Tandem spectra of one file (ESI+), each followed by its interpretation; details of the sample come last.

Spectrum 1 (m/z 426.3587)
strong (>30%): 426.3580 [C25H48NO4+ precursor]
medium (5-30%): 367.2864 [C22H39O4+ loss of C3H9N] 144.0995
weak (<5%): 265.2545 [C18H33O+]
Identity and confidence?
Composition C25H48NO4+; not identified further. Likely class: Fatty Acyls. (p = 0.98). RT = 549 s

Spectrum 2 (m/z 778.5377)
strong (>30%): 184.0742
medium (5-30%): 774.6154 185.0757
weak (<5%): 775.6020 775.5521 731.5030 [C43H72O7P+ loss of CH5NO]
Annotation?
Lipid: PC 36:6 (C44H76NO8P, [M+H]+). Sum composition; the individual chains are not resolved. RT = 712 s

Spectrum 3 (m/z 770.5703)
strong (>30%): 184.0722
medium (5-30%): 770.5637 [C43H81NO8P+ precursor] 768.5724 767.5609 766.5530 626.5103 578.5146 [C36H68NO4+] 577.5157 185.0757 124.9975
weak (<5%): 768.4653 341.3053 [C21H41O3+] 313.2607
Annotation?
Composition C43H81NO8P+; not identified further. Likely class: Glycerophospholipids. (p = 0.96). RT = 968 s

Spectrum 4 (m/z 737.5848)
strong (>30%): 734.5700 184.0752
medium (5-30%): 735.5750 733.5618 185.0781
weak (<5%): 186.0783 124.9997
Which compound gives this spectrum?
Composition C39H82N2O8P+; not identified further. (p = 0.90). RT = 1003 s

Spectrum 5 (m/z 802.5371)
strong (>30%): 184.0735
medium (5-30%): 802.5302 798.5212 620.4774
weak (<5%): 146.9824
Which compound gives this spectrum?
Composition C44H78NNaO8P+; not identified further. Likely class: Glycerophospholipids. This ion alone may not settle the call. (p = 0.98). RT = 836 s

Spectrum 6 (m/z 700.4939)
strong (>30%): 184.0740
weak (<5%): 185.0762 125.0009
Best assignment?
Ion C38H71NO8P+, likely [M+H]+ of C38H70NO8P; structure open. Likely class: Glycerophospholipids. (p = 1.00). RT = 930 s

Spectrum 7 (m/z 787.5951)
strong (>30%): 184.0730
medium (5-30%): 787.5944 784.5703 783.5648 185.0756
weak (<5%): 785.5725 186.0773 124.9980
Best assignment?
Ion C43H84N2O8P+, likely [M+NH4]+ of C43H80NO8P; structure open. (p = 0.97). RT = 969 s

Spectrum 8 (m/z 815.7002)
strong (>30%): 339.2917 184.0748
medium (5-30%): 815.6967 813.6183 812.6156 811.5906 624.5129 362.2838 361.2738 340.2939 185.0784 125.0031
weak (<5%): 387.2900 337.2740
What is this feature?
Level 3: SM 42:1;O2 | C47H95N2O6P | [M+H]+. Sum composition; the individual chains are not resolved. RT = 735 s

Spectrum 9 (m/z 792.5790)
strong (>30%): 601.5211 [C39H69O4+] 339.2900 [C21H39O3+] 184.0746
medium (5-30%): 757.5632 735.5725 734.5841 603.5239 602.5217 341.2994 340.2971 198.9745 195.0053 [C5H8O6P+] 185.0744 153.1275 [C10H17O+]
Best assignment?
Composition C42H83NO10P+; not identified further. Likely class: Glycerophospholipids. (p = 0.92). RT = 785 s

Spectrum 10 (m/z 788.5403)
strong (>30%): 600.5075 599.5012 [C39H67O4+] 184.0738
medium (5-30%): 786.5930 785.5939 605.5413 602.5044 601.5069 339.2900 [C21H39O3+] 338.2725 337.2729 [C21H37O3+] 314.2762 313.2748 [C19H37O3+] 109.1027 [C8H13+]
Best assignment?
Composition C42H79NO10P+; not identified further. Likely class: Glycerophospholipids. (p = 0.95). RT = 745 s

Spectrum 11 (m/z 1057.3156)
strong (>30%): 540.1531 398.0800 143.0807 [C6H11N2O2+]
medium (5-30%): 1057.3229 [C46H54N10NaO14S2+ precursor] 542.1627 541.1520 519.1746 518.1685 399.0815 239.0452 182.0245 165.0636 160.0434
weak (<5%): 684.2166
Which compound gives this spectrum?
Composition C46H54N10NaO14S2+; not identified further. Likely class: Carboxylic acids and derivatives. (p = 0.95). RT = 318 s.
Ranked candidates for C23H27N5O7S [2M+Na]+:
- piperacillin, CCN1CCN(C(=O)NC(C(=O)NC2C(=O)N3C2SC(C)(C)C3C(=O)O)c2ccccc2)C(=O)C1=O, p=30%
- something else, p=70%

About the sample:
Species: Homo sapiens
Instrument: maXis
Clinical group: cystic fibrosis
Extract: ethyl acetate:methanol:water 2:2:1
Material: lung tissue
Data set: Cystic Fibrosis Human lung tissue
